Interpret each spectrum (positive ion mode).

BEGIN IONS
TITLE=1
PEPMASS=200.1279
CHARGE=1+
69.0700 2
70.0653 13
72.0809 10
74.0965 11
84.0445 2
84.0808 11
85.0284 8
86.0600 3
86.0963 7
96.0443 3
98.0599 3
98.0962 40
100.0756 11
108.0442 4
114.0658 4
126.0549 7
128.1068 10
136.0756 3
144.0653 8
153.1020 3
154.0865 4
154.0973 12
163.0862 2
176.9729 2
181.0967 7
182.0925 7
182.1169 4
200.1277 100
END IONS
Composition C10H18NO3+; not identified further. Estimated probability 0.99. Elutes at 23 s.

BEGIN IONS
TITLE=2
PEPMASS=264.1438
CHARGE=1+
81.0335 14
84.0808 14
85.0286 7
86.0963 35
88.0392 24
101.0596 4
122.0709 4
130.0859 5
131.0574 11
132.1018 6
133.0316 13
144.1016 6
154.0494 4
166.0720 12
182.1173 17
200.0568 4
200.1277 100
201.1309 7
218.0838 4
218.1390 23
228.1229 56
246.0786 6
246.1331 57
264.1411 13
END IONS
C11H22NO6+; most likely C11H21NO6 as [M+H]+. No structure assigned. Estimated probability 0.96. Elutes at 23 s.
Chance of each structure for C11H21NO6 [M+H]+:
- 0.19 CC(C)CC(NCC(=O)C(O)C(O)CO)C(=O)O
- 0.06 CC(C)CC(NCC1(O)OCC(O)C1O)C(=O)O (in silico)
- 0.75 other

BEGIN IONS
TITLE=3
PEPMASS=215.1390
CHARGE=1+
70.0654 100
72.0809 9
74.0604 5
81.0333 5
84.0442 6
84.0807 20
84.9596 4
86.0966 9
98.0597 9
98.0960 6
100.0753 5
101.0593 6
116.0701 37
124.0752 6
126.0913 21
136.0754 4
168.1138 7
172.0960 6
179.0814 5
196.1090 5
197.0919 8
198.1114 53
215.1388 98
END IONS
C10H19N2O3+; most likely C10H18N2O3 as [M+H]+. No structure assigned. Estimated probability 0.96. Elutes at 25 s.
Chance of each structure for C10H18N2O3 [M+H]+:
- 0.07 1-(4-amino-2-methylbutanoyl)pyrrolidine-2-carboxylic acid, CC(CCN)C(=O)N1CCCC1C(=O)O
- 0.06 1-(5-aminopentanoyl)pyrrolidine-2-carboxylic acid, NCCCCC(=O)N1CCCC1C(=O)O (in silico)
- 0.87 other

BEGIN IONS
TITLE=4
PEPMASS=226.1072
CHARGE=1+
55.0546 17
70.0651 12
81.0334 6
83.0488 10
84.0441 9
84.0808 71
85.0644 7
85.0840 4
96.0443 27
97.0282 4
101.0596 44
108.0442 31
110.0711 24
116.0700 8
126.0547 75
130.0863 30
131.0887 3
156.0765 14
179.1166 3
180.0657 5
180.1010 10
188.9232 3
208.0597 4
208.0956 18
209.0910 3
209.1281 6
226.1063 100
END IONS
Best ion formula, uncertain: C11H16NO4+. Estimated probability 0.89. Elutes at 22 s.

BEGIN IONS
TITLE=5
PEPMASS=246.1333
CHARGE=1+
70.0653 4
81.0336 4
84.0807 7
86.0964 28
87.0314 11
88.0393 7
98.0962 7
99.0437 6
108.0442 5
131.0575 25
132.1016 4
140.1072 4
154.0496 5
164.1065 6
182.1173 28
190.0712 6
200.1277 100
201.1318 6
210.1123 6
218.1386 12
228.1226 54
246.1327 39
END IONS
Composition C11H20NO5+; not identified further. Class: Carboxylic acids and derivatives. Estimated probability 1.00. Elutes at 24 s.

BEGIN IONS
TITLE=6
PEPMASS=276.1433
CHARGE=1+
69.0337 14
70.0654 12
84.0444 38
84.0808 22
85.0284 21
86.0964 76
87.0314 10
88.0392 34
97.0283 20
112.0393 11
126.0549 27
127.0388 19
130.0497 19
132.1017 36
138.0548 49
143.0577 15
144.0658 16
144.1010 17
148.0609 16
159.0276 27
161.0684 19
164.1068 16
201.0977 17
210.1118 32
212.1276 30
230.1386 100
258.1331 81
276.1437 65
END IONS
Composition C12H22NO6+; not identified further. Estimated probability 1.00. Elutes at 23 s.
Chance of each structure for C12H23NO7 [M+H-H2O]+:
- 0.24 CC(C)CC(NC(C=O)C(O)C(O)C(O)CO)C(=O)O
- 0.06 CC(C)CC(NCC(=O)C(O)C(O)C(O)CO)C(=O)O
- 0.70 other

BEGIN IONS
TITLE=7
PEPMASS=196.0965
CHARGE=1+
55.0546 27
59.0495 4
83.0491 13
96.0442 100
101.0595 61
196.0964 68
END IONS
Composition C10H14NO3+; not identified further. Estimated probability 0.99. Elutes at 22 s.

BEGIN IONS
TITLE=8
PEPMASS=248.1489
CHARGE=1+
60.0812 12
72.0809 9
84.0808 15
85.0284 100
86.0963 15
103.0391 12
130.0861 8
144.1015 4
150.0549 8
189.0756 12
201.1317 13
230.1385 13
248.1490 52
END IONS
Lipid: CAR 4:0;O (C11H21NO5, [M+H]+). Elutes at 22 s.

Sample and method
Species: Rattus
Instrument: Q Exactive
Preparation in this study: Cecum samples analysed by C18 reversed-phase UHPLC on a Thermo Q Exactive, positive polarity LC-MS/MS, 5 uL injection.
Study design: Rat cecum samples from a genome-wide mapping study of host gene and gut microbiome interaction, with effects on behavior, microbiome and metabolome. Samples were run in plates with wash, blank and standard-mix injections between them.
Material: cecum
Method: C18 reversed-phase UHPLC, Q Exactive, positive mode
Dataset: SEED - Rat Cecum
Repository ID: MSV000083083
